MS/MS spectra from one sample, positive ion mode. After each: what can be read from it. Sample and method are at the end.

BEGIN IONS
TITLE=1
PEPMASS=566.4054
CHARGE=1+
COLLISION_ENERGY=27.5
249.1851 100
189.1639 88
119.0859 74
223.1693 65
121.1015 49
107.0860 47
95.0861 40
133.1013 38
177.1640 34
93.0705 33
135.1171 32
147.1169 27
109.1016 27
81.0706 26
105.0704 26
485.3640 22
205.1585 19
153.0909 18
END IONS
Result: Fragment formulas: 249.1851 C16H25O2+, 189.1639 C14H21+, 119.0859 C9H11+. Ion C32H56NO7+, likely [M+NH4]+ of C32H52O7; structure open.

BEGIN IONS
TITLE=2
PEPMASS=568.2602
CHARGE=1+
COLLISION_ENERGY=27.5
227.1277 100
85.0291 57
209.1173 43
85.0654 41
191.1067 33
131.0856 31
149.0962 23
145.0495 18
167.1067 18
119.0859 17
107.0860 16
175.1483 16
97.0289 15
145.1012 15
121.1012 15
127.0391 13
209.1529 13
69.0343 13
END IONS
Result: Assigned ions: 227.1277 C12H19O4+, 85.0291 C4H5O2+. Ion C24H42NO14+, likely [M+NH4]+ of C24H38O14; structure open. Likely class: Fatty Acyls.

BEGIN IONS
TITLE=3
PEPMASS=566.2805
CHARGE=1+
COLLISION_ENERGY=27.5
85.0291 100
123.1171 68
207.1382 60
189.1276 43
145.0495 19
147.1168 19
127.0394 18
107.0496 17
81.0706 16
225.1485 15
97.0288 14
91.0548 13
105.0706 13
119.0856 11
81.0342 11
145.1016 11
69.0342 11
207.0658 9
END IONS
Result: Fragments: 207.1382 C13H19O2+, 189.1276 C13H17O+, 123.1171 C9H15+, 85.0291 C4H5O2+. Ion C25H44NO13+, likely [M+NH4]+ of C25H40O13; structure open.

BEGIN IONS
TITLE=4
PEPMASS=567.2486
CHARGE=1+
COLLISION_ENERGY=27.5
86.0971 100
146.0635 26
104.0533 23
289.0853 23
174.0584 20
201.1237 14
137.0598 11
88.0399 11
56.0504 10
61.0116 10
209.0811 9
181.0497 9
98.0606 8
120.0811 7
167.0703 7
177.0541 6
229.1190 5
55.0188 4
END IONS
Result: Assigned ions: 146.0635 C6H12NOS+, 86.0971 C5H12N+. The ion is C26H39N4O8S+. Likely class: Carboxylic acids and derivatives.

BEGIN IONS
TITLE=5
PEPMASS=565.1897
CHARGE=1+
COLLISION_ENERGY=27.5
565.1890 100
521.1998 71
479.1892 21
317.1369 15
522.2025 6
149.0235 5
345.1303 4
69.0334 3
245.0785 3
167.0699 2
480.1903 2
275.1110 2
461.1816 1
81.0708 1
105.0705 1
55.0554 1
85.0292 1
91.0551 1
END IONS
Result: Fragments: 521.1998 C24H34NaO11+, 479.1892 C22H32NaO10+, 317.1369 C16H22NaO5+. Ion C25H34NaO13+, likely [M+Na]+ of C25H34O13; structure open.

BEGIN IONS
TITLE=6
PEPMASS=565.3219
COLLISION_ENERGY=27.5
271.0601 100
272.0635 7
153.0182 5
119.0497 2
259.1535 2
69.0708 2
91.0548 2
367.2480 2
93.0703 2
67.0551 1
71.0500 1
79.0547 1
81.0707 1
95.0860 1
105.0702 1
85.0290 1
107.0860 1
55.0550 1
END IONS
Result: No annotation.

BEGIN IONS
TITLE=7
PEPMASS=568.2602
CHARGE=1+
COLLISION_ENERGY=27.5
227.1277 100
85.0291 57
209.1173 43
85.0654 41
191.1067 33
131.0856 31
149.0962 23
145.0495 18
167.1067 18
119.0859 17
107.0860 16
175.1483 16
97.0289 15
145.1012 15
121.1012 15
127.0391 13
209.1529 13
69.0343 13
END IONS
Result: Fragments: 227.1277 C12H19O4+, 209.1173 C12H17O3+, 191.1067 C12H15O2+, 131.0856 C10H11+, 85.0654 C5H9O+, 85.0291 C4H5O2+. Ion C24H42NO14+, likely [M+NH4]+ of C24H38O14; structure open. Likely class: Fatty Acyls.

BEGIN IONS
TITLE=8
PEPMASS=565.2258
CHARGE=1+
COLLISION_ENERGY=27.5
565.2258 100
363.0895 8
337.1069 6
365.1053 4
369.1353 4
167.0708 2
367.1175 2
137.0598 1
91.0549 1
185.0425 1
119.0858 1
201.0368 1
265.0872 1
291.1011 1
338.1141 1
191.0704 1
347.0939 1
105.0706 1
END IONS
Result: Peaks explained: 365.1053 C12H22NaO11+, 363.0895 C12H20NaO11+, 185.0425 C6H10NaO5+, 167.0708 C9H11O3+, 137.0598 C8H9O2+, 91.0549 C7H7+. Ion C26H38NaO12+, likely [M+Na]+ of C26H38O12; structure open.
Chance of each structure for C26H38O12 [M+Na]+: CC=CC#CC#CCC(C=CCCCO)OC1OC(CO)C(O)C(O)C1OC1OC(CO)C(O)C(O)C1O 21%; CC=CC#CC#CC=CCCC(CCO)OC1OC(CO)C(O)C(O)C1OC1OC(CO)C(O)C(O)C1O 9%; CC=CC#CC#CC=CC(CCCCO)OC1OC(CO)C(O)C(O)C1OC1OC(CO)C(O)C(O)C1O 9%; OCC1OC(OC2C(OCCCC#CC#CC=CC3CCCCO3)OC(CO)C(O)C2O)C(O)C(O)C1O 5%; none of these 56%

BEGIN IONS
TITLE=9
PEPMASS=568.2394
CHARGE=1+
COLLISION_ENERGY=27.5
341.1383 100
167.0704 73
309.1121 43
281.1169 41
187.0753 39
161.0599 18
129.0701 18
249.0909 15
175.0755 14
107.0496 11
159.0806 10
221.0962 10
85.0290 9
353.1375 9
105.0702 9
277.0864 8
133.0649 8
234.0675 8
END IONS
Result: Main product ions: 341.1383 C20H21O5+, 167.0704 C9H11O3+. Ion C27H38NO12+, likely [M+NH4]+ of C27H34O12; structure open. Likely class: 2-arylbenzofuran flavonoids.
Chance of each structure for C27H34O12 [M+NH4]+: COc1cc(C2Oc3c(OC)cc(C=CCOC4OC(CO)C(O)C(O)C4O)cc3C2CO)cc(OC)c1O (in silico) 13%; Scorzonoside, COc1cc(C2Oc3c(OC)cc(C=CCO)cc3C2CO)cc(OC)c1OC1OC(CO)C(O)C(O)C1O 7%; none of these 80%

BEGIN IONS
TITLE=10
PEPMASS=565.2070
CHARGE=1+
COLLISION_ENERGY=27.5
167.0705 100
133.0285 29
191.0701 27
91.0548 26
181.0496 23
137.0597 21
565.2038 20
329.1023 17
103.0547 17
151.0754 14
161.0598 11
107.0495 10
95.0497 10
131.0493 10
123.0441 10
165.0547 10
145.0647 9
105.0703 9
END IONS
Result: Assigned ions: 191.0701 C11H11O3+, 181.0496 C9H9O4+, 167.0705 C9H11O3+, 137.0597 C8H9O2+, 133.0285 C8H5O2+, 91.0548 C7H7+. The ion is C31H33O10+.

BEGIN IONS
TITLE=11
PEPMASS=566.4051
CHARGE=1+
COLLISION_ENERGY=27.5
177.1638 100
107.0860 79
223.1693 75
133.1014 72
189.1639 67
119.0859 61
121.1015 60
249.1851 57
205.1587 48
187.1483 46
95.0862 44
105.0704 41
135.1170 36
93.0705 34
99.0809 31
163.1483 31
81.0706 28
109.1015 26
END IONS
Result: Fragments: 223.1693 C14H23O2+, 177.1638 C13H21+, 133.1014 C10H13+, 107.0860 C8H11+. Ion C32H56NO7+, likely [M+NH4]+ of C32H52O7; structure open.

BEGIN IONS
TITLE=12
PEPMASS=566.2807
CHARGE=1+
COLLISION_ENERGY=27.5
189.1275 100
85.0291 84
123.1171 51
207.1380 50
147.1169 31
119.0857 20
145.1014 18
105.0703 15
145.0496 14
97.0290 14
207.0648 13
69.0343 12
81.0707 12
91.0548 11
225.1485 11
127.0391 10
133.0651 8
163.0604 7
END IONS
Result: Main product ions: 207.1380 C13H19O2+, 189.1275 C13H17O+, 123.1171 C9H15+, 85.0291 C4H5O2+. Ion C25H44NO13+, likely [M+NH4]+ of C25H40O13; structure open.

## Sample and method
Species named by the depositors: Platycodon grandiflorus
Instrument: Q Exactive
Title: Reference metabolome of Platycodon grandiflorus, several tissues, redundant spectra removed
